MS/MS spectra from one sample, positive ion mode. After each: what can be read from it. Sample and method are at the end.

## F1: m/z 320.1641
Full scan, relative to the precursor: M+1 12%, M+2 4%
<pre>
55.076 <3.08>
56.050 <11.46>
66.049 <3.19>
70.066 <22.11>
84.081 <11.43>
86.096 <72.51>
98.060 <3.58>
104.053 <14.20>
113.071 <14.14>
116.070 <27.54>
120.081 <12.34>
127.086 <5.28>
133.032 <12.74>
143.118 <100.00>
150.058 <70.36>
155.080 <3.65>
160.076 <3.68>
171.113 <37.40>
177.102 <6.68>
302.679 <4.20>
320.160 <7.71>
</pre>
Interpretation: Likely formula C13H25N3O4S ([M+H]+, ion C13H26N3O4S+). Elutes at 5.8 min. Collision energy 30.
Fragment ions: 56.050: C3H6N+; 70.066: C4H8N+; 84.081: C5H10N+; 86.096: C5H12N+; 104.053: C4H10NS+; 113.071: C5H9N2O+; 116.070: C5H10NO2+; 120.081: C8H10N+; 127.086: C6H11N2O+; 133.032: C5H9O2S+; 143.118: C7H15N2O+; 150.058: C5H12NO2S+; 171.113: C8H15N2O2+; 177.102: C10H13N2O+; 320.160: C13H26N3O4S+ (precursor)
Possible structures for C13H25N3O4S [M+H]+ (probability): Gly-Leu-Met, CSCCC(NC(=O)C(CC(C)C)NC(=O)CN)C(=O)O (21%); Gly-Ile-Met, CCC(C)C(NC(=O)CN)C(=O)NC(CCSC)C(=O)O (4%); none of these (75%)

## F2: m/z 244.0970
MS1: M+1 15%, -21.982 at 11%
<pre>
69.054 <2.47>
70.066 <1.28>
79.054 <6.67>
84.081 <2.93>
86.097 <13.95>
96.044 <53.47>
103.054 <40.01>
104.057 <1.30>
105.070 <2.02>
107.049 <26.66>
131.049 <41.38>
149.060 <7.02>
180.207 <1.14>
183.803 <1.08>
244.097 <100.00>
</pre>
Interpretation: Composition C14H14NO3+; not identified further. Elutes at 5.8 min. Collision energy 30.
Fragment ions: 79.054: C6H7+; 96.044: C5H6NO+; 103.054: C8H7+; 107.049: C7H7O+; 131.049: C9H7O+; 149.060: C9H9O2+; 244.097: C14H14NO3+ (precursor)
Possible structures for C14H14NO3 [M]+ (probability): 2-(3-hydroxypyridin-1-ium-1-yl)-3-phenylpropanoate, O=C(O)C(Cc1ccccc1)[n+]1cccc(O)c1 (30%); none of these (70%)

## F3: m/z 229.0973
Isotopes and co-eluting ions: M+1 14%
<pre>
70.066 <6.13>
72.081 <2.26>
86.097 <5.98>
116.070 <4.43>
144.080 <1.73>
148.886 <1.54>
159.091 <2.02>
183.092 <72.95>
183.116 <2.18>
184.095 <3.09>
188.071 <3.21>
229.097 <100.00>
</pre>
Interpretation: Best ion formula, uncertain: C13H13N2O2+. Elutes at 5.8 min. Collision energy 30.
Fragment ions: 70.066: C4H8N+; 183.092: C12H11N2+; 188.071: C11H10NO2+; 229.097: C13H13N2O2+ (precursor)
Possible structures for C13H12N2O2 [M+H]+ (probability): CC1=NC(C(=O)O)Cc2c1[nH]c1ccccc21 (32%); none of these (68%)

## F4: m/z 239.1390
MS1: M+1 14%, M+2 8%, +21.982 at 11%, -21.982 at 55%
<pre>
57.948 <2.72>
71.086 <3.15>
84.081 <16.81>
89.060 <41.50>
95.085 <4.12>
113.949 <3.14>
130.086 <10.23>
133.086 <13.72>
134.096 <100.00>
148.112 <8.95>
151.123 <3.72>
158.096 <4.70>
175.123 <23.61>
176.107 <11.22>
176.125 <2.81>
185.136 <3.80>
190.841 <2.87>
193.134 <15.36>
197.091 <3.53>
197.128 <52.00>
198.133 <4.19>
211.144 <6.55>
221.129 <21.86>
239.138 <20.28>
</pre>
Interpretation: Likely formula C12H18N2O3 ([M+H]+, ion C12H19N2O3+). Elutes at 5.9 min. Collision energy 30.
Fragment ions: 84.081: C5H10N+; 95.085: C7H11+; 130.086: C6H12NO2+; 134.096: C9H12N+; 148.112: C10H14N+; 158.096: C11H12N+; 175.123: C11H15N2+; 176.107: C11H14NO+; 193.134: C11H17N2O+; 197.128: C10H17N2O2+; 211.144: C11H19N2O2+; 221.129: C12H17N2O2+; 239.138: C12H19N2O3+ (precursor)
Possible structures for C12H18N2O3 [M+H]+ (probability): CC(=O)NC(CCCCn1cccc1)C(=O)O (in silico) (13%); CC(=O)c1cccn1CCCCC(N)C(=O)O (in silico) (6%); none of these (81%)

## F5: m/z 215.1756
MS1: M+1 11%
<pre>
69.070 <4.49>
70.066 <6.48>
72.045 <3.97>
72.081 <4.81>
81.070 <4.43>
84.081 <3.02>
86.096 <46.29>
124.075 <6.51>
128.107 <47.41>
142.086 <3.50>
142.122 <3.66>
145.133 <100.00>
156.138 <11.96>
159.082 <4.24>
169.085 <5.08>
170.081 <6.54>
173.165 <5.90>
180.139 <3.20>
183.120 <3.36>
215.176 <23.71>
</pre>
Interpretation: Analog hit: a known compound | CCC(=O)NCCCCCNC(C)=O | [M+H]+ | delta +14.0157 | +CH2. Likely C11H22N2O2, observed as [M+H]+. Reads as one more CH2 (methylated form or homolog). The formula is firmer than the structure. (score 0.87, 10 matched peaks). Elutes at 5.9 min. Collision energy 30.
Fragment ions: 69.070: C5H9+; 70.066: C4H8N+; 72.045: C3H6NO+; 72.081: C4H10N+; 84.081: C5H10N+; 86.096: C5H12N+; 128.107: C7H14NO+; 142.122: C8H16NO+; 145.133: C7H17N2O+; 156.138: C9H18NO+; 173.165: C9H21N2O+; 215.176: C11H23N2O2+ (precursor)

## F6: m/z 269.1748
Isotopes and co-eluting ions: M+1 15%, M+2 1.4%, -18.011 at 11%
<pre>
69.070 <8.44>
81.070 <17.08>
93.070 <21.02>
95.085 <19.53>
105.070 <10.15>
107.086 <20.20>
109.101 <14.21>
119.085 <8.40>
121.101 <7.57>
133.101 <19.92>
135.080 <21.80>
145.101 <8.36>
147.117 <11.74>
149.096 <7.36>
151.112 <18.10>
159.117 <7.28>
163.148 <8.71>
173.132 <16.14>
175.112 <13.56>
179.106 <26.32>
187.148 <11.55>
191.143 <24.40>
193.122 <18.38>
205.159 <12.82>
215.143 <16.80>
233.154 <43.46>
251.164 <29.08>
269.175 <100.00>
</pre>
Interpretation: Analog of Verrucarol (CC1=CC2OC3CC(O)C(C)(C2(CO)CC1)C31CO1); mass difference +2.0157, +H2. Ion C15H25O4+, neutral C15H24O4. The scaffold is a hypothesis. Elutes at 6.0 min. Collision energy 30.
Fragment ions: 69.070: C5H9+; 81.070: C6H9+; 93.070: C7H9+; 95.085: C7H11+; 105.070: C8H9+; 107.086: C8H11+; 109.101: C8H13+; 119.085: C9H11+; 121.101: C9H13+; 135.080: C9H11O+; 145.101: C11H13+; 147.117: C11H15+; 149.096: C10H13O+; 159.117: C12H15+; 163.148: C12H19+; 173.132: C13H17+; 175.112: C12H15O+; 187.148: C14H19+; 191.143: C13H19O+; 205.159: C14H21O+; 215.143: C15H19O+; 233.154: C15H21O2+; 251.164: C15H23O3+; 269.175: C15H25O4+ (precursor)

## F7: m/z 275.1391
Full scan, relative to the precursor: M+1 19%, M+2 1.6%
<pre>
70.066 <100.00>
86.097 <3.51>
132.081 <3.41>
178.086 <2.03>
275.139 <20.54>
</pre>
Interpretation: Likely formula C15H18N2O3 ([M+H]+, ion C15H19N2O3+). Elutes at 6.0 min. Collision energy 30.
Fragment ions: 70.066: C4H8N+; 275.139: C15H19N2O3+ (precursor)

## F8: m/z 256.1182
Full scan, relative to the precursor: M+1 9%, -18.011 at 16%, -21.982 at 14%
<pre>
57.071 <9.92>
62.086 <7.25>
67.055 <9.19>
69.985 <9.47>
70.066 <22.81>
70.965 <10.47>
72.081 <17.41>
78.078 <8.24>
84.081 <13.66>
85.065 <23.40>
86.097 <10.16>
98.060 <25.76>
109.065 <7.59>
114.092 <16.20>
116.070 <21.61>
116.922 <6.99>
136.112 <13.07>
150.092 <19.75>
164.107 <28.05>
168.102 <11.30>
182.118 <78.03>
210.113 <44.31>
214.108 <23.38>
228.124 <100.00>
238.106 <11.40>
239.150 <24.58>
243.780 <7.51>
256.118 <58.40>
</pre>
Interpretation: Likely formula C12H17NO5 ([M+H]+, ion C12H18NO5+). Class: Carboxylic acids and derivatives. Elutes at 6.0 min. Collision energy 30.
Fragment ions: 57.071: C4H9+; 67.055: C5H7+; 70.066: C4H8N+; 72.081: C4H10N+; 84.081: C5H10N+; 85.065: C5H9O+; 86.097: C5H12N+; 98.060: C5H8NO+; 109.065: C7H9O+; 114.092: C6H12NO+; 116.070: C5H10NO2+; 136.112: C9H14N+; 150.092: C9H12NO+; 164.107: C10H14NO+; 168.102: C9H14NO2+; 182.118: C10H16NO2+; 210.113: C11H16NO3+; 214.108: C10H16NO4+; 228.124: C11H18NO4+; 256.118: C12H18NO5+ (precursor)

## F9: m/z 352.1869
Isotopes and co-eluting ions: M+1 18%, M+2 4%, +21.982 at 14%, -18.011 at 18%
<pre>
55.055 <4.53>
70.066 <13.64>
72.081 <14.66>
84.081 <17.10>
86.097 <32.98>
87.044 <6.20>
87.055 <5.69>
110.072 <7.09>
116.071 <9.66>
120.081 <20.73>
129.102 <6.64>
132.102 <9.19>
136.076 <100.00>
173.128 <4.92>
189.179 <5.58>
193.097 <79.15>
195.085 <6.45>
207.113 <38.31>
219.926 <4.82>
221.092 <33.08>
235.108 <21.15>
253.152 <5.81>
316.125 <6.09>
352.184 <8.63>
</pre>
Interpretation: Likely formula C17H25N3O5 ([M+H]+, ion C17H26N3O5+). Elutes at 6.0 min. Collision energy 30.
Fragment ions: 55.055: C4H7+; 70.066: C4H8N+; 72.081: C4H10N+; 84.081: C5H10N+; 86.097: C5H12N+; 87.044: C4H7O2+; 87.055: C3H7N2O+; 110.072: C5H8N3+; 116.071: C5H10NO2+; 120.081: C8H10N+; 129.102: C6H13N2O+; 132.102: C6H14NO2+; 136.076: C8H10NO+; 173.128: C8H17N2O2+; 193.097: C10H13N2O2+; 207.113: C11H15N2O2+; 221.092: C11H13N2O3+; 235.108: C12H15N2O3+; 352.184: C17H26N3O5+ (precursor)

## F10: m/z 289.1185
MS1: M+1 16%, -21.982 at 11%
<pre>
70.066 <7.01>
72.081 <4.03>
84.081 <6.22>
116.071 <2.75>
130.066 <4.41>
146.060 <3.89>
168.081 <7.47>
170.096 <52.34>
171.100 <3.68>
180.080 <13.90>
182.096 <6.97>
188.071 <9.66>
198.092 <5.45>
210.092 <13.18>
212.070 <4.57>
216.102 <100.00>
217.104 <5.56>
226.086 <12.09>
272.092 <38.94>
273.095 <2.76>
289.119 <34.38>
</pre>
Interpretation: Likely formula C15H16N2O4 ([M+H]+, ion C15H17N2O4+). Elutes at 6.1 min. Collision energy 30.
Fragment ions: 70.066: C4H8N+; 72.081: C4H10N+; 84.081: C5H10N+; 130.066: C9H8N+; 168.081: C12H10N+; 170.096: C12H12N+; 180.080: C13H10N+; 182.096: C13H12N+; 188.071: C11H10NO2+; 198.092: C13H12NO+; 210.092: C14H12NO+; 212.070: C13H10NO2+; 216.102: C13H14NO2+; 226.086: C14H12NO2+; 272.092: C15H14NO4+; 289.119: C15H17N2O4+ (precursor)
Possible structures for C15H16N2O4 [M+H]+ (probability): O=C(O)CCC1NC(C(=O)O)Cc2c1[nH]c1ccccc21 (27%); none of these (73%)

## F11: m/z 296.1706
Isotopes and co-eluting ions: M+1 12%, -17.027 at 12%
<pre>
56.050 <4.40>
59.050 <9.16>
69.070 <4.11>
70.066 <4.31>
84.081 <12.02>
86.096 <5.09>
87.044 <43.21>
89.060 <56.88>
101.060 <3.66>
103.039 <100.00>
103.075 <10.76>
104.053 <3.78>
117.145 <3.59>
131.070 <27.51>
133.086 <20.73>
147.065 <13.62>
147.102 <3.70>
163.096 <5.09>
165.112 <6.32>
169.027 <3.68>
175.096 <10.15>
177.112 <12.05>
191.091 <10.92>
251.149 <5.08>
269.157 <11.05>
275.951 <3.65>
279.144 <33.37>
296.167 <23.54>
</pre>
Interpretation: Composition C12H26NO7+; not identified further. Elutes at 6.1 min. Collision energy 30.
Fragment ions: 59.050: C3H7O+; 69.070: C5H9+; 87.044: C4H7O2+; 89.060: C4H9O2+; 103.039: C4H7O3+; 103.075: C5H11O2+; 131.070: C6H11O3+; 147.065: C6H11O4+; 163.096: C7H15O4+; 165.112: C7H17O4+; 175.096: C8H15O4+; 177.112: C8H17O4+; 191.091: C8H15O5+; 251.149: C11H23O6+; 279.144: C12H23O7+

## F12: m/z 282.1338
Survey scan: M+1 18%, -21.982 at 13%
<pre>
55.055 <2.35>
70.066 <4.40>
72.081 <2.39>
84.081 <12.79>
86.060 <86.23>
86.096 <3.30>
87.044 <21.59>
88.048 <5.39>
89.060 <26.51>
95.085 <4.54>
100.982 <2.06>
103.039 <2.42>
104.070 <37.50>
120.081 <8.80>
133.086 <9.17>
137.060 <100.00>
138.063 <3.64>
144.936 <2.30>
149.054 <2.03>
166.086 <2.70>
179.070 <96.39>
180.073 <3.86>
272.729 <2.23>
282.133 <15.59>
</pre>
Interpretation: Likely formula C14H19NO5 ([M+H]+, ion C14H20NO5+). Elutes at 6.1 min. Collision energy 30.
Fragment ions: 70.066: C4H8N+; 84.081: C5H10N+; 86.060: C4H8NO+; 87.044: C4H7O2+; 89.060: C4H9O2+; 95.085: C7H11+; 104.070: C4H10NO2+; 120.081: C8H10N+; 137.060: C8H9O2+; 179.070: C10H11O3+; 282.133: C14H20NO5+ (precursor)
Possible structures for C14H19NO5 [M+H]+ (probability): COc1cc(CCC(=O)NCCCC(=O)O)ccc1O (48%); none of these (52%)

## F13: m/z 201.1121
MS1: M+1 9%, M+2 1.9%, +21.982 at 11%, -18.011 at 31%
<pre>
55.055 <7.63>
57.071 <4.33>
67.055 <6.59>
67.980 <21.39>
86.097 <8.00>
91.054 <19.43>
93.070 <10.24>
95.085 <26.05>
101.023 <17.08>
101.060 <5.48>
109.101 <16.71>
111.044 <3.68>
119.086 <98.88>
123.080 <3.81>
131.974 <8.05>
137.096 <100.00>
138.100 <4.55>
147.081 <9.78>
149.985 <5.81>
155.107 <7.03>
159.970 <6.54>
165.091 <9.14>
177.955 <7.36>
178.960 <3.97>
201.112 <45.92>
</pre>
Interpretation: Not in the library, but it fragments like Hydroxysebacic acid (O=C(O)CCCCCCC(O)CC(=O)O) offset by -18.0106 = -H2O. That gives C10H17O4+. The link is tentative. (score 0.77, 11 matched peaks). Elutes at 6.2 min. Collision energy 30.
Fragment ions: 67.055: C5H7+; 91.054: C7H7+; 93.070: C7H9+; 95.085: C7H11+; 101.023: C4H5O3+; 109.101: C8H13+; 119.086: C9H11+; 123.080: C8H11O+; 137.096: C9H13O+; 147.081: C10H11O+; 155.107: C9H15O2+; 165.091: C10H13O2+; 201.112: C10H17O4+ (precursor)

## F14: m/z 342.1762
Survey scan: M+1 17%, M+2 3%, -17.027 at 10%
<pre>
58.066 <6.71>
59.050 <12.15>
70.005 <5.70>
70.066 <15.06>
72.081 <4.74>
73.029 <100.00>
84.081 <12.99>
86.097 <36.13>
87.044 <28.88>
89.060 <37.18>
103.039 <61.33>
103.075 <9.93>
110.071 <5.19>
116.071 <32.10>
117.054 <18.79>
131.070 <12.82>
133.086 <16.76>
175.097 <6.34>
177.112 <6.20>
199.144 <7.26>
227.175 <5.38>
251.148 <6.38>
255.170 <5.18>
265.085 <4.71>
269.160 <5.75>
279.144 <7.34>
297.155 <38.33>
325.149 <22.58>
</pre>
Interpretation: Best ion formula, uncertain: C13H28NO9+. Elutes at 6.2 min. Collision energy 30.
Fragment ions: 59.050: C3H7O+; 73.029: C3H5O2+; 87.044: C4H7O2+; 89.060: C4H9O2+; 103.039: C4H7O3+; 103.075: C5H11O2+; 117.054: C5H9O3+; 131.070: C6H11O3+; 175.097: C8H15O4+; 177.112: C8H17O4+; 251.148: C11H23O6+; 269.160: C11H25O7+; 279.144: C12H23O7+; 297.155: C12H25O8+; 325.149: C13H25O9+

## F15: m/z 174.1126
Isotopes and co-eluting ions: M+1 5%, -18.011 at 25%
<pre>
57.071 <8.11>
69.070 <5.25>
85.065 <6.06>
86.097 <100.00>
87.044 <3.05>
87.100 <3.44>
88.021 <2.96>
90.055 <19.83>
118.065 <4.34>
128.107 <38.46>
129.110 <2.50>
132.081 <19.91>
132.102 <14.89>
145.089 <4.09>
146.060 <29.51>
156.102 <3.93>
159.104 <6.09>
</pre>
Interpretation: Formula C8H15NO3, ion [M+H]+. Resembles N-acetyl-l-leucine (CC(=O)NC(CC(C)C)C(=O)O) but not peak for peak; possibly an isomer. Ambiguous: N-Acetyl-D-allo-isoleucine (CCC(C)C(NC(C)=O)C(=O)O) fits too. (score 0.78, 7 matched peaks). Elutes at 6.3 min. Collision energy 30.
Fragment ions: 86.097: C5H12N+; 128.107: C7H14NO+; 132.102: C6H14NO2+; 156.102: C8H14NO2+

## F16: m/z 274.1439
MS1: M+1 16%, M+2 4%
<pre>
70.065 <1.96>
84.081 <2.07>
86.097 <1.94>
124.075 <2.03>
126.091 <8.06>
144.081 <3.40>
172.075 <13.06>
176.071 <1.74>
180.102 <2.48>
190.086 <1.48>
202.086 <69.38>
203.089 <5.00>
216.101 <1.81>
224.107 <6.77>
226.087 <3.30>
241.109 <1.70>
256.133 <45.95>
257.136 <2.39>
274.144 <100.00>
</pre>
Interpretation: Likely formula C16H19NO3 ([M+H]+, ion C16H20NO3+). Class: Quinolines and derivatives. Elutes at 6.3 min. Collision energy 30.
Fragment ions: 126.091: C7H12NO+; 144.081: C10H10N+; 172.075: C11H10NO+; 202.086: C12H12NO2+; 224.107: C15H14NO+; 226.087: C14H12NO2+; 256.133: C16H18NO2+; 274.144: C16H20NO3+ (precursor)
Possible structures (probability): Edulinine, COc1c(CC(O)C(C)(C)O)c(=O)n(C)c2ccccc12 as [M+H-H2O]+ (8%); Orijanone, COc1c(CC(=O)C(C)C)c(=O)n(C)c2ccccc12 as [M+H]+ (7%); COc1c2c(nc3c(C)cccc13)OC(C(C)(C)O)C2 as [M+H]+ (in silico) (4%); COc1c(CC2OC2(C)C)c(=O)n(C)c2ccccc12 as [M+H]+ (4%); none of these (77%)

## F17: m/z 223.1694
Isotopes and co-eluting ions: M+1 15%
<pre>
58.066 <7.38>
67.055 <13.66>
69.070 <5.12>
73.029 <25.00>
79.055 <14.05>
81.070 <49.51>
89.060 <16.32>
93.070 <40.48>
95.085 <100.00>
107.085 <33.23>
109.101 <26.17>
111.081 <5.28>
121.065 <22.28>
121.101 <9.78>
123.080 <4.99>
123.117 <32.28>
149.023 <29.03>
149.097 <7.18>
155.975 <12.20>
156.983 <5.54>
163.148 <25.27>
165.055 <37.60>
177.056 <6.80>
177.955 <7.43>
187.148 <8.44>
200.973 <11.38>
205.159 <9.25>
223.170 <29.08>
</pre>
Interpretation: Composition C14H23O2+; not identified further. Elutes at 6.3 min. Collision energy 30.
Fragment ions: 67.055: C5H7+; 69.070: C5H9+; 73.029: C3H5O2+; 79.055: C6H7+; 81.070: C6H9+; 93.070: C7H9+; 95.085: C7H11+; 107.085: C8H11+; 109.101: C8H13+; 111.081: C7H11O+; 121.065: C8H9O+; 121.101: C9H13+; 123.080: C8H11O+; 123.117: C9H15+; 149.097: C10H13O+; 163.148: C12H19+; 187.148: C14H19+; 205.159: C14H21O+; 223.170: C14H23O2+ (precursor)

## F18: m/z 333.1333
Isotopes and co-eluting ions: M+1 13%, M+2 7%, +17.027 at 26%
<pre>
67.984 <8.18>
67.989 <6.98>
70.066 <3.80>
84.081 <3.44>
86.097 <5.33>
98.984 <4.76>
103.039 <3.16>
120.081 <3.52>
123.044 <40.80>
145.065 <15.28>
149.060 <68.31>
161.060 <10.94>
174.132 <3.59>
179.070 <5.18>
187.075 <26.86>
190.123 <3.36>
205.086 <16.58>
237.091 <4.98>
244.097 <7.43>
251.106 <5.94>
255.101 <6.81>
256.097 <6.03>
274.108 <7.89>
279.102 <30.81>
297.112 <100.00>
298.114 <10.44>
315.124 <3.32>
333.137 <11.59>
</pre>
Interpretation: Composition C18H21O6+; not identified further. Elutes at 6.4 min. Collision energy 30.
Fragment ions: 123.044: C7H7O2+; 145.065: C10H9O+; 149.060: C9H9O2+; 161.060: C10H9O2+; 179.070: C10H11O3+; 187.075: C12H11O2+; 205.086: C12H13O3+; 237.091: C16H13O2+; 251.106: C17H15O2+; 255.101: C16H15O3+; 279.102: C18H15O3+; 297.112: C18H17O4+

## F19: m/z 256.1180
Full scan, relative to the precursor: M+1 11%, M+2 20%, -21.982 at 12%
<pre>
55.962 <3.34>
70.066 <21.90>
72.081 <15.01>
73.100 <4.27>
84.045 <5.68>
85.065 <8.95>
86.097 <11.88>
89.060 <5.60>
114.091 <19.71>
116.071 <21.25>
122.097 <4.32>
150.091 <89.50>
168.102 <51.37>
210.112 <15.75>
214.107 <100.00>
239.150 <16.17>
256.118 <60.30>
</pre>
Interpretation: Likely formula C12H17NO5 ([M+H]+, ion C12H18NO5+). Class: Carboxylic acids and derivatives. Elutes at 6.4 min. Collision energy 30.
Fragment ions: 70.066: C4H8N+; 72.081: C4H10N+; 73.100: C5H13+; 84.045: C4H6NO+; 85.065: C5H9O+; 86.097: C5H12N+; 89.060: C4H9O2+; 114.091: C6H12NO+; 116.071: C5H10NO2+; 122.097: C8H12N+; 150.091: C9H12NO+; 168.102: C9H14NO2+; 210.112: C11H16NO3+; 214.107: C10H16NO4+; 256.118: C12H18NO5+ (precursor)

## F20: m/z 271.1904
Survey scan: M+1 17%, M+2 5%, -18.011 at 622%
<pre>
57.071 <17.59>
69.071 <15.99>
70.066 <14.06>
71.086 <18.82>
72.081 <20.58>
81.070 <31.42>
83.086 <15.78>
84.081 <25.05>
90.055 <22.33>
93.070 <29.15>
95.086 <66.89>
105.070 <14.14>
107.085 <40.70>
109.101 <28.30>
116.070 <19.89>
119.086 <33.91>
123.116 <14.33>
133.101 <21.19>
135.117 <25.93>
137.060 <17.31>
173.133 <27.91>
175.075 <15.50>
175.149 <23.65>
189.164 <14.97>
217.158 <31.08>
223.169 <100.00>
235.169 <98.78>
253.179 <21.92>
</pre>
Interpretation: The ion is best explained as C15H27O4+. Elutes at 6.4 min. Collision energy 30.
Fragment ions: 57.071: C4H9+; 69.071: C5H9+; 71.086: C5H11+; 81.070: C6H9+; 83.086: C6H11+; 93.070: C7H9+; 95.086: C7H11+; 105.070: C8H9+; 107.085: C8H11+; 109.101: C8H13+; 119.086: C9H11+; 123.116: C9H15+; 135.117: C10H15+; 137.060: C8H9O2+; 173.133: C13H17+; 175.149: C13H19+; 189.164: C14H21+; 217.158: C15H21O+; 223.169: C14H23O2+; 235.169: C15H23O2+; 253.179: C15H25O3+

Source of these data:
MS platform: Thermo Scientific Q Exactive Plus
